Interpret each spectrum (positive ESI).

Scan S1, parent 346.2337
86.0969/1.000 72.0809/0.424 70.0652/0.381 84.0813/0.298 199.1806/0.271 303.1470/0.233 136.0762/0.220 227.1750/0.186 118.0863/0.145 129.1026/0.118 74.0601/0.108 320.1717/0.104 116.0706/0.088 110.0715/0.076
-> Likely formula C16H31N3O5 ([M+H]+, ion C16H32N3O5+). Estimated probability 0.97. RT 5.2 min. CE 30.
Fragment ions: 70.0652 C4H8N+ | 72.0809 C4H10N+ | 74.0601 C3H8NO+ | 84.0813 C5H10N+ | 86.0969 C5H12N+ | 110.0715 C5H8N3+ | 116.0706 C5H10NO2+ | 118.0863 C5H12NO2+ | 129.1026 C6H13N2O+ | 136.0762 C8H10NO+ | 199.1806 C11H23N2O+ | 227.1750 C12H23N2O2+

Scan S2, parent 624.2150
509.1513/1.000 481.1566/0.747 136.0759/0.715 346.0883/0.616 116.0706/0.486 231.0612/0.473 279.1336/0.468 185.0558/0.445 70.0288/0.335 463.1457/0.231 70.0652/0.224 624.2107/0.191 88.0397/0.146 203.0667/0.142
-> Likely formula C26H33N5O13 ([M+H]+, ion C26H34N5O13+). Estimated probability 0.98. RT 5.3 min. CE 30.
Fragment ions: 70.0288 C3H4NO+ | 70.0652 C4H8N+ | 88.0397 C3H6NO2+ | 116.0706 C5H10NO2+ | 136.0759 C8H10NO+ | 185.0558 C7H9N2O4+ | 203.0667 C7H11N2O5+ | 231.0612 C8H11N2O6+ | 279.1336 C14H19N2O4+ | 346.0883 C12H16N3O9+ | 481.1566 C20H25N4O10+ | 509.1513 C21H25N4O11+ | 624.2107 C26H34N5O13+ precursor

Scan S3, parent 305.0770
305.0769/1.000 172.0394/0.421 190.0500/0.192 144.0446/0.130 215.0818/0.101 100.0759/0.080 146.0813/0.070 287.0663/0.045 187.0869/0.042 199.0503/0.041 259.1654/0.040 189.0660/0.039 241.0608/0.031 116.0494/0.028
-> Likely formula C14H12N2O6 ([M+H]+, ion C14H13N2O6+). Class: Carboxylic acids and derivatives. Estimated probability 0.97. RT 5.3 min. CE 30.
Candidates for C14H12N2O6 [M+H]+, with the chance of each: 2-(2-oxo-1,2-dihydroquinoline-4-carboxamido)succinic acid, O=C(O)CC(NC(=O)c1cc(O)nc2ccccc12)C(=O)O (30%) | none of these (70%)
Fragment ions: 116.0494 C8H6N+ | 144.0446 C9H6NO+ | 172.0394 C10H6NO2+ | 187.0869 C11H11N2O+ | 189.0660 C10H9N2O2+ | 190.0500 C10H8NO3+ | 199.0503 C11H7N2O2+ | 215.0818 C12H11N2O2+ loss of C2H2O4 | 241.0608 C13H9N2O3+ loss of CH2O2 + H2O | 287.0663 C14H11N2O5+ loss of H2O | 305.0769 C14H13N2O6+ precursor

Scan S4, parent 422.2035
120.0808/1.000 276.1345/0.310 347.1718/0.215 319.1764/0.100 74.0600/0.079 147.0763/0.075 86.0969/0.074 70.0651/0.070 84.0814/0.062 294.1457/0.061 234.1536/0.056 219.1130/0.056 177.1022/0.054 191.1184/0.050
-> Likely formula C19H27N5O6 ([M+H]+, ion C19H28N5O6+). Class: Polypeptides. Estimated probability 0.96. RT 5.3 min. CE 30.
Fragment ions: 70.0651 C4H8N+ | 74.0600 C3H8NO+ | 84.0814 C5H10N+ | 86.0969 C5H12N+ | 120.0808 C8H10N+ | 147.0763 C5H11N2O3+ | 177.1022 C10H13N2O+ | 191.1184 C11H15N2O+ | 219.1130 C12H15N2O2+ | 276.1345 C14H18N3O3+ | 294.1457 C14H20N3O4+ | 319.1764 C16H23N4O3+ | 347.1718 C17H23N4O4+ loss of C2H5NO2

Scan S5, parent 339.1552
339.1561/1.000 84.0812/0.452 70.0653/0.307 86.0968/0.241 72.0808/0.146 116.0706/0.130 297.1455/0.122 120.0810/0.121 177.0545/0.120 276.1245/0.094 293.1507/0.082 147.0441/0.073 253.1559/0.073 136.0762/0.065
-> Ion formula probably C16H23N2O6+. Estimated probability 0.89. RT 5.3 min. CE 30.
Fragment ions: 70.0653 C4H8N+ | 72.0808 C4H10N+ | 84.0812 C5H10N+ | 86.0968 C5H12N+ | 116.0706 C5H10NO2+ | 120.0810 C8H10N+ | 136.0762 C8H10NO+ | 147.0441 C9H7O2+ | 177.0545 C10H9O3+ | 253.1559 C13H21N2O3+ loss of C3H2O3 | 293.1507 C15H21N2O4+ loss of CH2O2 | 297.1455 C14H21N2O5+ loss of C2H2O | 339.1561 C16H23N2O6+ precursor

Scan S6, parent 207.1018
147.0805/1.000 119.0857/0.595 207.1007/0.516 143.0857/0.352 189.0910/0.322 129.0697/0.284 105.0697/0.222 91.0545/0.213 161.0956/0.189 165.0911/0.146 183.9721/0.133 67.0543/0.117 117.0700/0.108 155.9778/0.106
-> Ion formula C12H15O3+; adduct and structure open. Estimated probability 1.00. RT 5.3 min. CE 30.
Fragment ions: 67.0543 C5H7+ | 91.0545 C7H7+ | 105.0697 C8H9+ | 117.0700 C9H9+ loss of C3H6O3 | 119.0857 C9H11+ loss of C3H4O3 | 129.0697 C10H9+ loss of C2H6O3 | 143.0857 C11H11+ loss of CH2O2 + H2O | 147.0805 C10H11O+ loss of C2H4O2 | 161.0956 C11H13O+ loss of CH2O2 | 165.0911 C10H13O2+ loss of C2H2O | 189.0910 C12H13O2+ loss of H2O | 207.1007 C12H15O3+ precursor

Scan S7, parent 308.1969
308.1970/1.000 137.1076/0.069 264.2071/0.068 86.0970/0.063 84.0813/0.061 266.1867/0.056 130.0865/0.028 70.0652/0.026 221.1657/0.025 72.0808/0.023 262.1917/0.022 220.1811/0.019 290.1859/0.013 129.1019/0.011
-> Ion formula C16H26N3O3+; adduct and structure open. Estimated probability 0.99. RT 5.3 min. CE 30.
Fragment ions: 70.0652 C4H8N+ | 72.0808 C4H10N+ | 84.0813 C5H10N+ | 86.0970 C5H12N+ | 129.1019 C6H13N2O+ | 130.0865 C6H12NO2+ | 137.1076 C8H13N2+ | 220.1811 C13H22N3+ loss of C3H4O3 | 221.1657 C13H21N2O+ loss of C3H5NO2 | 262.1917 C15H24N3O+ loss of CH2O2 | 264.2071 C15H26N3O+ loss of CO2 | 266.1867 C14H24N3O2+ loss of C2H2O | 290.1859 C16H24N3O2+ loss of H2O | 308.1970 C16H26N3O3+ precursor

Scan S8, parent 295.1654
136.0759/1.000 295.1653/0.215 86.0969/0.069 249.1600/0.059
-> C15H22N2O4, seen as [M+H]+. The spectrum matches H-Tyr-Leu-OH, CC(C)CC(NC(=O)C(N)Cc1ccc(O)cc1)C(=O)O (MSI level 2). The isomer H-Tyr-Ile-OH (CCC(C)C(NC(=O)C(N)Cc1ccc(O)cc1)C(=O)O) fits about as well. Belongs to Carboxylic acids and derivatives. RT 5.4 min. CE 30.
Fragment ions: 86.0969 C5H12N+ | 136.0759 C8H10NO+ | 249.1600 C14H21N2O2+ loss of CH2O2 | 295.1653 C15H23N2O4+ precursor

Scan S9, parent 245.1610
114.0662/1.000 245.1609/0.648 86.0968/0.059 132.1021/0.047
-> Likely formula C10H20N4O3 ([M+H]+, ion C10H21N4O3+). Class: Carboxylic acids and derivatives. Estimated probability 0.98. RT 5.4 min. CE 30.
Candidates for C10H20N4O3 [M+H]+, with the chance of each: CCC(C)C(NC(=O)CN(C)C(=N)N)C(=O)O (11%) | CC(C)CC(NC(=O)CN(C)C(=N)N)C(=O)O (10%) | none of these (79%)
Fragment ions: 86.0968 C5H12N+ | 114.0662 C4H8N3O+ | 132.1021 C6H14NO2+ | 245.1609 C10H21N4O3+ precursor

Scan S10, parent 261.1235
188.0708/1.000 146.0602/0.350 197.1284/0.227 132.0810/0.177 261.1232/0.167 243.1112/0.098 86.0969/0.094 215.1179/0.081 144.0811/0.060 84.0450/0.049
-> Ion formula C14H17N2O3+; adduct and structure open. Class: Indoles and derivatives. Estimated probability 1.00. RT 5.4 min. CE 30.
Fragment ions: 84.0450 C4H6NO+ | 86.0969 C5H12N+ | 132.0810 C9H10N+ | 144.0811 C10H10N+ | 146.0602 C9H8NO+ | 188.0708 C11H10NO2+ loss of C3H7NO | 215.1179 C13H15N2O+ loss of CH2O2 | 261.1232 C14H17N2O3+ precursor

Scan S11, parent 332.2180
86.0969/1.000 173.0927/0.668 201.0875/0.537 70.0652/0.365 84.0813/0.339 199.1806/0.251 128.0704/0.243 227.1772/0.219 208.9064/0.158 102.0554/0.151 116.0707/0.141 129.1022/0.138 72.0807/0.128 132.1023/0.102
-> Likely formula C15H29N3O5 ([M+H]+, ion C15H30N3O5+). Estimated probability 0.94. RT 5.4 min. CE 30.
Fragment ions: 70.0652 C4H8N+ | 72.0807 C4H10N+ | 84.0813 C5H10N+ | 86.0969 C5H12N+ | 102.0554 C4H8NO2+ | 116.0707 C5H10NO2+ | 128.0704 C6H10NO2+ | 129.1022 C6H13N2O+ | 132.1023 C6H14NO2+ | 173.0927 C7H13N2O3+ | 199.1806 C11H23N2O+ | 201.0875 C8H13N2O4+

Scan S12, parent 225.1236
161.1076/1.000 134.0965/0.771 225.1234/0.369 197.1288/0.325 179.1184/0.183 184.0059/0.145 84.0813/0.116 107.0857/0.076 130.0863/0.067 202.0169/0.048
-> Ion formula C11H17N2O3+; adduct and structure open. Class: Carboxylic acids and derivatives. Estimated probability 0.92. RT 5.4 min. CE 30.
Fragment ions: 84.0813 C5H10N+ | 107.0857 C8H11+ | 130.0863 C6H12NO2+ loss of C5H5NO | 134.0965 C9H12N+ loss of C2H5NO3 | 161.1076 C10H13N2+ loss of CH2O2 + H2O | 179.1184 C10H15N2O+ loss of CH2O2 | 197.1288 C10H17N2O2+ loss of CO | 225.1234 C11H17N2O3+ precursor

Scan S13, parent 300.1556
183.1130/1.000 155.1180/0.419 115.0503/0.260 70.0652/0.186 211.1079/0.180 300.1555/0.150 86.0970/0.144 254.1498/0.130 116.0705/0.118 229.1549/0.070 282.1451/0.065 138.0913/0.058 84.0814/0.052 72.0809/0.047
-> Ion formula C13H22N3O5+; adduct and structure open. Estimated probability 0.99. RT 5.4 min. CE 30.
Fragment ions: 70.0652 C4H8N+ | 72.0809 C4H10N+ | 84.0814 C5H10N+ | 86.0970 C5H12N+ | 115.0503 C4H7N2O2+ | 116.0705 C5H10NO2+ | 138.0913 C8H12NO+ | 155.1180 C8H15N2O+ | 183.1130 C9H15N2O2+ | 211.1079 C10H15N2O3+ loss of C3H7NO2 | 229.1549 C11H21N2O3+ loss of C2HNO2 | 254.1498 C12H20N3O3+ loss of CH2O2 | 282.1451 C13H20N3O4+ loss of H2O | 300.1555 C13H22N3O5+ precursor

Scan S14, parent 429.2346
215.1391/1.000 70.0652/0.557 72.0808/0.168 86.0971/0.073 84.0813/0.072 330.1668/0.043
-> Likely formula C19H32N4O7 ([M+H]+, ion C19H33N4O7+). Class: Polypeptides. Estimated probability 0.99. RT 5.4 min. CE 30.
Candidates for C19H32N4O7 [M+H]+, with the chance of each: CC(C)C(N)C(=O)NC(CC(=O)O)C(=O)N1CCCC1C(=O)NC(C(=O)O)C(C)C (in silico) (22%) | none of these (78%)
Fragment ions: 70.0652 C4H8N+ | 72.0808 C4H10N+ | 84.0813 C5H10N+ | 86.0971 C5H12N+ | 215.1391 C10H19N2O3+ | 330.1668 C14H24N3O6+ loss of C5H9NO

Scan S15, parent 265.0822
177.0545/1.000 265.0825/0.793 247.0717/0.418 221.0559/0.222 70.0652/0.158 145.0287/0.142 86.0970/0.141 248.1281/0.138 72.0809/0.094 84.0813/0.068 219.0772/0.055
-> Ion formula C12H13N2O5+; adduct and structure open. Estimated probability 0.93. RT 5.4 min. CE 30.
Fragment ions: 70.0652 C4H8N+ | 145.0287 C9H5O2+ | 177.0545 C10H9O3+ loss of C2H4N2O2 | 219.0772 C11H11N2O3+ loss of CH2O2 | 221.0559 C10H9N2O4+ loss of C2H4O | 247.0717 C12H11N2O4+ loss of H2O | 265.0825 C12H13N2O5+ precursor

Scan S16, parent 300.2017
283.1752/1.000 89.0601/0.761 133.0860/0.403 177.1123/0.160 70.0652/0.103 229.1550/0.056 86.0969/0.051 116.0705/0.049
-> Best structure, with high confidence: Hexaethylene glycol, OCCOCCOCCOCCOCCOCCO (C12H26O7, [M+NH4]+). Class: Organooxygen compounds. Estimated probability 0.92. RT 5.5 min. CE 30.
Candidates for C12H26O7 [M+NH4]+, with the chance of each: Hexaethylene glycol, OCCOCCOCCOCCOCCOCCO (92%) | none of these (8%)
Fragment ions: 89.0601 C4H9O2+ (piece *CCOCCO) | 133.0860 C6H13O3+ (piece *CCOCCOCCO) | 283.1752 C12H27O7+ loss of NH3

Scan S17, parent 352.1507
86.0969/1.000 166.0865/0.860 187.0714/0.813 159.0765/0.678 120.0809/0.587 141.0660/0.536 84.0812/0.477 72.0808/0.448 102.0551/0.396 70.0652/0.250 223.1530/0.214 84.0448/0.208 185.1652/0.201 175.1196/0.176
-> Likely formula C16H21N3O6 ([M+H]+, ion C16H22N3O6+). Estimated probability 1.00. RT 5.5 min. CE 30.
Candidates for C16H21N3O6 [M+H]+, with the chance of each: Gly-Glu-Phe, NCC(=O)NC(CCC(=O)O)C(=O)NC(Cc1ccccc1)C(=O)O (49%) | none of these (51%)
Fragment ions: 70.0652 C4H8N+ | 72.0808 C4H10N+ | 84.0448 C4H6NO+ | 84.0812 C5H10N+ | 86.0969 C5H12N+ | 102.0551 C4H8NO2+ | 120.0809 C8H10N+ | 141.0660 C6H9N2O2+ | 159.0765 C6H11N2O3+ | 166.0865 C9H12NO2+ | 187.0714 C7H11N2O4+

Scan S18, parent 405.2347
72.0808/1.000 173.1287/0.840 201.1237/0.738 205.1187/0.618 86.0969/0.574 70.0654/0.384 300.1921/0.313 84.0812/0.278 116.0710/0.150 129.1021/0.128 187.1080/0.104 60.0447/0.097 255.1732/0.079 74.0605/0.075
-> Likely formula C17H32N4O7 ([M+H]+, ion C17H33N4O7+). Class: Polypeptides. Estimated probability 0.96. RT 5.5 min. CE 30.
Candidates for C17H32N4O7 [M+H]+, with the chance of each: CC(C)CC(NC(=O)C(N)CO)C(=O)NC(C(=O)NC(CO)C(=O)O)C(C)C (in silico) (11%) | none of these (89%)
Fragment ions: 60.0447 C2H6NO+ | 70.0654 C4H8N+ | 72.0808 C4H10N+ | 74.0605 C3H8NO+ | 84.0812 C5H10N+ | 86.0969 C5H12N+ | 116.0710 C5H10NO2+ | 129.1021 C6H13N2O+ | 173.1287 C8H17N2O2+ | 187.1080 C8H15N2O3+ | 201.1237 C9H17N2O3+ | 205.1187 C8H17N2O4+ | 300.1921 C14H26N3O4+

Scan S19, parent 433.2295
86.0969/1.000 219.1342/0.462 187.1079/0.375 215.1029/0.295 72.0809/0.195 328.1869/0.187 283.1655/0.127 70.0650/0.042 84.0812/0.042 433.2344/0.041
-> Likely formula C18H32N4O8 ([M+H]+, ion C18H33N4O8+). Class: Polypeptides. Estimated probability 0.99. RT 5.5 min. CE 30.
Candidates for C18H32N4O8 [M+H]+, with the chance of each: CCC(C)C(NC(=O)C(NC(=O)C(N)CC(=O)O)C(C)C)C(=O)NC(CO)C(=O)O (in silico) (6%) | CC(C)CC(NC(=O)C(NC(=O)C(N)CC(=O)O)C(C)C)C(=O)NC(CO)C(=O)O (in silico) (4%) | none of these (90%)
Fragment ions: 70.0650 C4H8N+ | 72.0809 C4H10N+ | 84.0812 C5H10N+ | 86.0969 C5H12N+ | 187.1079 C8H15N2O3+ | 215.1029 C9H15N2O4+ | 219.1342 C9H19N2O4+ | 283.1655 C14H23N2O4+ | 328.1869 C15H26N3O5+ | 433.2344 C18H33N4O8+ precursor

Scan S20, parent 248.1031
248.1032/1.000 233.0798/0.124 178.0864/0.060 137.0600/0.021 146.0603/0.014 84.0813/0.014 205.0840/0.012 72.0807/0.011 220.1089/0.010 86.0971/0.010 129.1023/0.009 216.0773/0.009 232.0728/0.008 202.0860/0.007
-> Likely formula C12H13N3O3 ([M+H]+, ion C12H14N3O3+). Estimated probability 1.00. RT 5.5 min. CE 30.
Candidates for C12H13N3O3 [M+H]+, with the chance of each: COc1cc(C=C2C(=O)N=C(N)N2C)ccc1O (10%) | none of these (90%)
Fragment ions: 72.0807 C4H10N+ | 84.0813 C5H10N+ | 137.0600 C8H9O2+ | 146.0603 C9H8NO+ | 178.0864 C10H12NO2+ loss of C2H2N2O | 216.0773 C11H10N3O2+ loss of CH4O | 220.1089 C11H14N3O2+ loss of CO | 232.0728 C11H10N3O3+ loss of CH4 | 233.0798 C11H11N3O3+• | 248.1032 C12H14N3O3+ precursor

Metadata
Mass spectrometer: Thermo Q Exactive Orbitrap
This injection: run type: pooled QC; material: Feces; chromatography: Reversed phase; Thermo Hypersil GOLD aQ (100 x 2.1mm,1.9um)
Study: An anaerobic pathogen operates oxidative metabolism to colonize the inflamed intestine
